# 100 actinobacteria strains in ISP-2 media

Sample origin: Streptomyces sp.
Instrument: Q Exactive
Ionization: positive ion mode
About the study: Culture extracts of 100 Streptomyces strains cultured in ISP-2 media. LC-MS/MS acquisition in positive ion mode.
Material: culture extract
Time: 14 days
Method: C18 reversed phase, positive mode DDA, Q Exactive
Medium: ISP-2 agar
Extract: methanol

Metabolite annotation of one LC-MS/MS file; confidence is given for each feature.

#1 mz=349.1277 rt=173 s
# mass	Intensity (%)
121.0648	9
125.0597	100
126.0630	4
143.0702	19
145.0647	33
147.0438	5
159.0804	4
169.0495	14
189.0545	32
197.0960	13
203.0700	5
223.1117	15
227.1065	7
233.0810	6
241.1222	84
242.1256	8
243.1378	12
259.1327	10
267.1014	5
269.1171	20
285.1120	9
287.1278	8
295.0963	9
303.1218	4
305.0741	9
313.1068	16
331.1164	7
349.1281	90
Composition C18H21O7+; not identified further. (p = 0.99).
Peaks:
m/z 121.0648 C8H9O+
m/z 125.0597 C7H9O2+
m/z 143.0702 C7H11O3+
m/z 145.0647 C10H9O+
m/z 147.0438 C9H7O2+
m/z 169.0495 C8H9O4+
m/z 189.0545 C11H9O3+
m/z 197.0960 C14H13O+
m/z 203.0700 C12H11O3+
m/z 223.1117 C16H15O+
m/z 227.1065 C15H15O2+
m/z 233.0810 C13H13O4+
m/z 241.1222 C16H17O2+
m/z 243.1378 C16H19O2+
m/z 259.1327 C16H19O3+ (loss of C2H2O4)
m/z 267.1014 C17H15O3+ (loss of CH6O4)
m/z 269.1171 C17H17O3+ (loss of CH4O4)
m/z 285.1120 C17H17O4+ (loss of CH2O2 + H2O)
m/z 287.1278 C17H19O4+ (loss of CH2O3)
m/z 295.0963 C18H15O4+ (loss of 3 H2O)
m/z 303.1218 C17H19O5+ (loss of CH2O2)
m/z 313.1068 C18H17O5+ (loss of 2 H2O)
m/z 331.1164 C18H19O6+ (loss of H2O)
m/z 349.1281 precursor

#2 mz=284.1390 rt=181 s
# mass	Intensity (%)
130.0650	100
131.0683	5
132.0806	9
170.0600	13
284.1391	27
cyclo(L-Trp-L-Pro), C16H17N3O2, [M+H]+, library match (level 2). SMILES O=C1NC(Cc2c[nH]c3ccccc23)C(=O)N2CCCC12.
Peaks:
m/z 130.0650 C9H8N+ indolylmethyl (quinolinium)
m/z 132.0806 C9H10N+ (piece *Cc1c[nH]c2ccccc12)
m/z 170.0600 C11H8NO+
m/z 284.1391 precursor

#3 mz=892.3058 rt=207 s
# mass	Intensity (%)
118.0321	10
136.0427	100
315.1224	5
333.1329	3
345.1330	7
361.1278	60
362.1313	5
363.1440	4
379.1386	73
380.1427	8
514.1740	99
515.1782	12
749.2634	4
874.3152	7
No confident match or formula.

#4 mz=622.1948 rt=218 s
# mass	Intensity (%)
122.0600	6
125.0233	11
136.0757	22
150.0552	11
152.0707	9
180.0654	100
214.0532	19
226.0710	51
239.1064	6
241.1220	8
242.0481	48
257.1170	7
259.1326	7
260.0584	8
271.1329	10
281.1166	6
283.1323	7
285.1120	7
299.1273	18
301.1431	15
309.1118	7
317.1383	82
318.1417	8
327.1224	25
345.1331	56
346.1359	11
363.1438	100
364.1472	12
No annotation.

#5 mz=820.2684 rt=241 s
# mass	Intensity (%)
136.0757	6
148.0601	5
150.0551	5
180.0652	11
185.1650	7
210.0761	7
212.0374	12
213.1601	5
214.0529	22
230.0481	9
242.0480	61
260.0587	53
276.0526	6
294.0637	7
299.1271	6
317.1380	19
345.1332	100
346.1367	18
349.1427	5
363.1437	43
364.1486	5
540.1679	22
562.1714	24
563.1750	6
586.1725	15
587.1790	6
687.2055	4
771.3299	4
No confident match or formula.

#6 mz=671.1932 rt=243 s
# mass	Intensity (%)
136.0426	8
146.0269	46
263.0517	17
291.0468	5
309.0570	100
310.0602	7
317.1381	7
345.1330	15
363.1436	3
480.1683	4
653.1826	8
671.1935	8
Unassigned.

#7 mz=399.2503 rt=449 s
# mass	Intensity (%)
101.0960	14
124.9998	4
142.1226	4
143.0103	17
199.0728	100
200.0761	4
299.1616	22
Putatively Tri(butoxyethyl)phosphate (C18H39O7P, [M+H]+): CCCCOCCOP(=O)(OCCOCCCC)OCCOCCCC.
Peaks:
m/z 124.9998 C2H6O4P+
m/z 143.0103 C2H8O5P+
m/z 199.0728 C6H16O5P+
m/z 299.1616 C12H28O6P+ (piece *OP(=O)(OCCOCCCC)OCCOCCCC)

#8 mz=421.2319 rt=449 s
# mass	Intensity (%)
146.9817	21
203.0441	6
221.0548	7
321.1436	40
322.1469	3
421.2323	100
C18H39NaO7P+; most likely C18H39O7P as [M+Na]+. No structure assigned. (p = 1.00).
Peaks:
m/z 146.9817 C2H5NaO4P+
m/z 203.0441 C6H13NaO4P+
m/z 221.0548 C6H15NaO5P+
m/z 321.1436 C12H27NaO6P+
m/z 421.2323 precursor
Structure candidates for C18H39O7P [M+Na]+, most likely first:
Tri(butoxyethyl)phosphate, CCCCOCCOP(=O)(OCCOCCCC)OCCOCCCC, p=17%
not listed, p=83%

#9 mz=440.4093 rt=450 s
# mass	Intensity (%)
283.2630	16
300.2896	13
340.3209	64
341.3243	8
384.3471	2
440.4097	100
C27H54NO3+; most likely C27H53NO3 as [M+H]+. No structure assigned. (p = 0.93).
Peaks:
m/z 283.2630 C18H35O2+
m/z 300.2896 C18H38NO2+
m/z 340.3209 C21H42NO2+
m/z 440.4097 precursor
Structure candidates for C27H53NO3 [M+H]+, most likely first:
CCCCCCCCCCCCCCCC(=O)OCCN1C(C)(C)CC(O)CC1(C)C (in silico), p=20%
not listed, p=80%

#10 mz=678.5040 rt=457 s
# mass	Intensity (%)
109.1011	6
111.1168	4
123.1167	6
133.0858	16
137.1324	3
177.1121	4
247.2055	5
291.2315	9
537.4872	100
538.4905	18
Fragments are those of a phosphatidylethanolamine. Mass fits PE 31:0, C36H72NO8P, as [M+H]+. Only the total of carbons and double bonds is known.
Peaks:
m/z 109.1011 C8H13+
m/z 123.1167 C9H15+
m/z 247.2055 C17H27O+
m/z 291.2315 C19H31O2+
m/z 537.4872 C34H65O4+

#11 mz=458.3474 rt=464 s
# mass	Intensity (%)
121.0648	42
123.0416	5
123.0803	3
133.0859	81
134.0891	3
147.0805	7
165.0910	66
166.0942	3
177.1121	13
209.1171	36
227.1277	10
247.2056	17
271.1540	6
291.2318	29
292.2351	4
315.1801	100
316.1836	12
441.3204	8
C25H48NO6+; most likely C25H44O6 as [M+NH4]+. No structure assigned. (p = 0.99).
Peaks:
m/z 121.0648 C8H9O+
m/z 147.0805 C10H11O+
m/z 165.0910 C10H13O2+
m/z 209.1171 C12H17O3+
m/z 227.1277 C12H19O4+
m/z 247.2056 C17H27O+
m/z 271.1540 C14H23O5+
m/z 315.1801 C16H27O6+
m/z 441.3204 C25H45O6+ (loss of NH3)
Structure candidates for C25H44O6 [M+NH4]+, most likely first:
CCCCCCC(C)(C)c1ccc(OCCOCCOCCOCCOCCO)cc1, p=43%
CCCCCCCCCc1ccc(OCCOCCOCCOCCOCCO)cc1, p=11%
CCCCCC(C)(CC)c1ccc(OCCOCCOCCOCCOCCO)cc1, p=4%
CCC(C)CCC(CC)c1ccc(OCCOCCOCCOCCOCCO)cc1, p=4%
not listed, p=38%

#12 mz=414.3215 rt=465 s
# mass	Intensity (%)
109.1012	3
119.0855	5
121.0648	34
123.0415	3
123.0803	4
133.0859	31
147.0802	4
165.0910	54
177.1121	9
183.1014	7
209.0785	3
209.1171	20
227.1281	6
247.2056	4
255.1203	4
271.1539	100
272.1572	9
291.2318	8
C23H44NO5+; most likely C23H40O5 as [M+NH4]+. No structure assigned. (p = 0.94).
Peaks:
m/z 119.0855 C9H11+
m/z 121.0648 C8H9O+
m/z 165.0910 C10H13O2+
m/z 183.1014 C10H15O3+
m/z 209.1171 C12H17O3+
m/z 227.1281 C12H19O4+
m/z 271.1539 C14H23O5+
Structure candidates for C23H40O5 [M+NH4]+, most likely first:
CCCCCCC(C)(C)c1ccc(OCCOCCOCCOCCO)cc1, p=8%
nonoxynol 4, CCCCCCCCCc1ccc(OCCOCCOCCOCCO)cc1, p=6%
not listed, p=86%

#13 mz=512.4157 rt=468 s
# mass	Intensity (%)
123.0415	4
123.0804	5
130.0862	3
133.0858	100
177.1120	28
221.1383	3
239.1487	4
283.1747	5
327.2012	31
C26H58NO8+; most likely C26H54O8 as [M+NH4]+. No structure assigned. Class: Organooxygen compounds. (p = 0.96).
Peaks:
m/z 123.0804 C8H11O+
m/z 133.0858 C6H13O3+
m/z 177.1120 C8H17O4+
m/z 239.1487 C10H23O6+
m/z 283.1747 C12H27O7+
m/z 327.2012 C14H31O8+
Structure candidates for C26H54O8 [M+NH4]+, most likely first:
Dodecylheptaglycol, CCCCCCCCCCCCOCCOCCOCCOCCOCCOCCOCCO, p=38%
CCCCCCCCCCC(C)OCCOCCOCCOCCOCCOCCOCCO (in silico), p=4%
CCCCCCCC(CCCC)OCCOCCOCCOCCOCCOCCOCCO, p=4%
not listed, p=54%

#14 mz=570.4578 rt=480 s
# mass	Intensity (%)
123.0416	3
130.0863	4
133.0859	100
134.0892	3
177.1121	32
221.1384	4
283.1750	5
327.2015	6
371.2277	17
C29H64NO9+; most likely C29H60O9 as [M+NH4]+. No structure assigned. (p = 0.92).
Peaks:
m/z 133.0859 C6H13O3+
m/z 177.1121 C8H17O4+
m/z 283.1750 C12H27O7+
m/z 327.2015 C14H31O8+
m/z 371.2277 C16H35O9+
Structure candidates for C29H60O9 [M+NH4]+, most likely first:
CCCCCCCCCCCC(C)OCCOCCOCCOCCOCCOCCOCCOCCO, p=27%
CCCCCCCCCCCCCOCCOCCOCCOCCOCCOCCOCCOCCO, p=18%
not listed, p=55%

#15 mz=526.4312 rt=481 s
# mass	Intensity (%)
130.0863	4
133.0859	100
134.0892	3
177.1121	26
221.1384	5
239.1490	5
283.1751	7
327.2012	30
C27H60NO8+; most likely C27H56O8 as [M+NH4]+. No structure assigned. Class: Organooxygen compounds. (p = 0.98).
Peaks:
m/z 239.1490 C10H23O6+
m/z 283.1751 C12H27O7+
m/z 327.2012 C14H31O8+
Structure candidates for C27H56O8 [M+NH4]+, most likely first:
CCCCCCCCCCCCCOCCOCCOCCOCCOCCOCCOCCO, p=17%
CCCCCCCCCCCC(C)OCCOCCOCCOCCOCCOCCOCCO (in silico), p=9%
not listed, p=74%

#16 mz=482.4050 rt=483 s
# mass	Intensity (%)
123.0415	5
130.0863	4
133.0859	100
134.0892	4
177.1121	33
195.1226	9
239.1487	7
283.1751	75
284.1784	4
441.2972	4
C25H56NO7+; most likely C25H52O7 as [M+NH4]+. No structure assigned. (p = 0.90).
Peaks:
m/z 195.1226 C8H19O5+
m/z 239.1487 C10H23O6+
m/z 283.1751 C12H27O7+
Structure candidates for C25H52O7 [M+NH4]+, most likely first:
CCCCCCCCCCCCCOCCOCCOCCOCCOCCOCCO, p=24%
CCCCCCCCCCCC(C)OCCOCCOCCOCCOCCOCCO (in silico), p=8%
not listed, p=68%

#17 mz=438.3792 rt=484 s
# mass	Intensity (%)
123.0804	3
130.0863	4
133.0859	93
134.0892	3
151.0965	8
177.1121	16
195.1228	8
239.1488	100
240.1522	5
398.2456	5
C23H52NO6+; most likely C23H48O6 as [M+NH4]+. No structure assigned. (p = 0.92).
Peaks:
m/z 151.0965 C6H15O4+
m/z 195.1228 C8H19O5+
m/z 239.1488 C10H23O6+
Structure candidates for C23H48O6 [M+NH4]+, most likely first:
2-[2-[2-[2-(2-tridecoxyethoxy)ethoxy]ethoxy]ethoxy]ethanol, CCCCCCCCCCCCCOCCOCCOCCOCCOCCO, p=13%
CCCCCCCCCCCC(C)OCCOCCOCCOCCOCCO (in silico), p=12%
not listed, p=75%

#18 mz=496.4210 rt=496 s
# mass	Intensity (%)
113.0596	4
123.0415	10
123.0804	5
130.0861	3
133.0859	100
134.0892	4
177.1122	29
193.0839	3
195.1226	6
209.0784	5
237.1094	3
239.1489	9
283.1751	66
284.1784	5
C26H58NO7+; most likely C26H54O7 as [M+NH4]+. No structure assigned. (p = 0.92).
Peaks:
m/z 123.0804 C8H11O+
m/z 195.1226 C8H19O5+
m/z 239.1489 C10H23O6+
m/z 283.1751 C12H27O7+
Structure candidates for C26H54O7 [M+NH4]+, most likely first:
3,6,9,12,15,18-Hexaoxadotriacontan-1-ol, CCCCCCCCCCCCCCOCCOCCOCCOCCOCCOCCO, p=43%
CCCCCCCCCCCCC(C)OCCOCCOCCOCCOCCOCCO (in silico), p=7%
not listed, p=50%

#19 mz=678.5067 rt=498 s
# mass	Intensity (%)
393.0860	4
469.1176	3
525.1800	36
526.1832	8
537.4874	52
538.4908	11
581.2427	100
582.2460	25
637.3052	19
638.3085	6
PE 31:0, C36H72NO8P, [M+H]+; phosphatidylethanolamine by its class-specific fragments.
Peaks:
m/z 537.4874 C34H65O4+

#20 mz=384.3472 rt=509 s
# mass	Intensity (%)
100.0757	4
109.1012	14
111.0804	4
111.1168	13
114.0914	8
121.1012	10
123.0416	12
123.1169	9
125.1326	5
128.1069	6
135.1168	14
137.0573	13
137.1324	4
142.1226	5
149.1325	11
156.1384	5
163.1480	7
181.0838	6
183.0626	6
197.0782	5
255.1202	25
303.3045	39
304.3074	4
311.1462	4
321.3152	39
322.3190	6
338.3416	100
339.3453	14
C23H46NO3+; most likely C23H45NO3 as [M+H]+. No structure assigned. (p = 0.98).
Peaks:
m/z 100.0757 C5H10NO+
m/z 109.1012 C8H13+
m/z 111.0804 C7H11O+
m/z 111.1168 C8H15+
m/z 114.0914 C6H12NO+
m/z 121.1012 C9H13+
m/z 123.1169 C9H15+
m/z 125.1326 C9H17+
m/z 128.1069 C7H14NO+
m/z 135.1168 C10H15+
m/z 137.1324 C10H17+
m/z 142.1226 C8H16NO+
m/z 149.1325 C11H17+
m/z 156.1384 C9H18NO+
m/z 163.1480 C12H19+
m/z 303.3045 C22H39+ (loss of CH7NO3)
m/z 321.3152 C22H41O+ (loss of CH5NO2)
m/z 338.3416 C22H44NO+ (loss of CH2O2)

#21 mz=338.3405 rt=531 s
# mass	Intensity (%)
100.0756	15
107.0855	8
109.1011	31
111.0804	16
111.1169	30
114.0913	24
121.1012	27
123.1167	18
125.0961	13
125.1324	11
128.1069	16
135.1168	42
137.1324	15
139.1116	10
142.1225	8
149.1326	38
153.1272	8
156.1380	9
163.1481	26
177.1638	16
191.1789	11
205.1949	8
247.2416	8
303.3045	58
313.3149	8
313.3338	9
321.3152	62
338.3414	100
Level 3: C22H43NO | [M+H]+ | FA 22:1 amide or isomer.
Peaks:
m/z 109.1011 C8H13+
m/z 111.1169 C8H15+
m/z 114.0913 C6H12NO+
m/z 121.1012 C9H13+
m/z 123.1167 C9H15+
m/z 125.1324 C9H17+
m/z 128.1069 C7H14NO+
m/z 135.1168 C10H15+
m/z 137.1324 C10H17+
m/z 139.1116 C9H15O+
m/z 142.1225 C8H16NO+
m/z 149.1326 C11H17+
m/z 153.1272 C10H17O+
m/z 156.1380 C9H18NO+
m/z 163.1481 C12H19+
m/z 177.1638 C13H21+
m/z 303.3045 C22H39+ (loss of H2O + NH3)
m/z 321.3152 C22H41O+ (loss of NH3)
m/z 338.3414 precursor

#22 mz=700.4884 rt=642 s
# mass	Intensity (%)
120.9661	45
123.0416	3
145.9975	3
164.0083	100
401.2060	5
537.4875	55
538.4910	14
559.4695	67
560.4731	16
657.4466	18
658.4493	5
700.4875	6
C36H72NNaO8P+; most likely C36H72NO8P as [M+Na]+. No structure assigned. (p = 0.98).
Peaks:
m/z 164.0083 C2H8NNaO4P+
m/z 401.2060 C18H35NaO6P+
m/z 559.4695 C34H64NaO4+
m/z 657.4466 C34H67NaO8P+ (loss of C2H5N)
m/z 700.4875 precursor

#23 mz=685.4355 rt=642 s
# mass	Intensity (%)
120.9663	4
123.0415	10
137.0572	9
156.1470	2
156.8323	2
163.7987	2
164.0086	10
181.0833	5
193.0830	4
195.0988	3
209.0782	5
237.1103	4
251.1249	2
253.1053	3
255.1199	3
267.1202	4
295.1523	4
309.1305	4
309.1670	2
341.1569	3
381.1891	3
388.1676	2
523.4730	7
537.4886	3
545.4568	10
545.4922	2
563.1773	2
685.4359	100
Unknown.

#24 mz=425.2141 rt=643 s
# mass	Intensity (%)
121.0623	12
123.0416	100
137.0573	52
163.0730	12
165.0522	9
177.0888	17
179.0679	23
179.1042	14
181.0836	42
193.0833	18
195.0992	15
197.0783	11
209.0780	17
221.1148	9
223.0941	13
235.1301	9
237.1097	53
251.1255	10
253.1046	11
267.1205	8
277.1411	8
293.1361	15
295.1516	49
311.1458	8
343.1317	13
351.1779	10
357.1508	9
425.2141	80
C20H34NaO8+; most likely C20H34O8 as [M+Na]+. No structure assigned. (p = 0.91).
Peaks:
m/z 121.0623 C6H10NaO+
m/z 123.0416 C5H8NaO2+
m/z 137.0573 C6H10NaO2+
m/z 163.0730 C8H12NaO2+
m/z 165.0522 C7H10NaO3+
m/z 177.0888 C9H14NaO2+
m/z 179.0679 C8H12NaO3+
m/z 179.1042 C9H16NaO2+
m/z 181.0836 C8H14NaO3+
m/z 193.0833 C9H14NaO3+
m/z 195.0992 C9H16NaO3+
m/z 197.0783 C8H14NaO4+
m/z 209.0780 C9H14NaO4+
m/z 221.1148 C11H18NaO3+
m/z 223.0941 C10H16NaO4+
m/z 235.1301 C12H20NaO3+
m/z 237.1097 C11H18NaO4+
m/z 251.1255 C12H20NaO4+
m/z 253.1046 C11H18NaO5+
m/z 267.1205 C12H20NaO5+
m/z 277.1411 C14H22NaO4+
m/z 293.1361 C14H22NaO5+
m/z 295.1516 C14H24NaO5+
m/z 311.1458 C14H24NaO6+
m/z 351.1779 C17H28NaO6+ (loss of C3H6O2)
m/z 357.1508 C15H26NaO8+ (loss of C5H8)
m/z 425.2141 precursor
